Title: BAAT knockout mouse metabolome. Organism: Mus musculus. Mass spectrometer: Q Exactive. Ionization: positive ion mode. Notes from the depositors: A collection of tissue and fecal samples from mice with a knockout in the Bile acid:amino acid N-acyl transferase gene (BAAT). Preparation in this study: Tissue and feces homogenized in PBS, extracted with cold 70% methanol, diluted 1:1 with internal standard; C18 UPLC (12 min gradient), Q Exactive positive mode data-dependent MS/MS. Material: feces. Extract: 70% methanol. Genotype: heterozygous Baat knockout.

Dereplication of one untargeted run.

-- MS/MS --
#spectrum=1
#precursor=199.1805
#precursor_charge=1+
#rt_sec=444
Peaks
55.054 -> I=6.2 = C4H7+; 72.044 -> I=9.2 = C3H6NO+; 74.096 -> I=100.0 = C4H12N+
83.085 -> I=6.1 = C6H11+; 90.056 -> I=2.2; 100.076 -> I=28.7 = C5H10NO+
158.154 -> I=6.3 = C9H20NO+; 199.180 -> I=31.0 = precursor
C11H23N2O+; most likely C11H22N2O as [M+H]+. No structure assigned.
Candidates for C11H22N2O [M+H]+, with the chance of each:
3-cyclohexyl-1,1-diethylurea, CCN(CC)C(=O)NC1CCCCC1: 20%
not listed: 80%

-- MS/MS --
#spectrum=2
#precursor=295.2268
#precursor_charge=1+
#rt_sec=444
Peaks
67.054 -> I=41.6 = C5H7+; 71.086 -> I=45.7 = C5H11+; 79.054 -> I=38.1 = C6H7+
81.070 -> I=49.4 = C6H9+; 93.070 -> I=51.8 = C7H9+; 95.086 -> I=31.5 = C7H11+
99.080 -> I=37.1 = C6H11O+; 135.117 -> I=33.4 = C10H15+; 179.143 -> I=100.0 = C12H19O+
277.216 -> I=56.8 = C18H29O2+
C18H31O3+; most likely C18H30O3 as [M+H]+. No structure assigned.

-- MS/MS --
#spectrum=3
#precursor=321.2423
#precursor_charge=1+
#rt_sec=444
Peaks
93.070 -> I=15.3 = C7H9+; 107.085 -> I=24.3 = C8H11+; 109.101 -> I=23.2 = C8H13+
123.081 -> I=19.0 = C8H11O+; 123.117 -> I=16.7 = C9H15+; 149.132 -> I=28.5 = C11H17+
151.112 -> I=19.3 = C10H15O+; 179.143 -> I=25.9 = C12H19O+; 303.231 -> I=30.9 = C20H31O2+
321.242 -> I=100.0 = precursor
The ion is C20H33O3+.
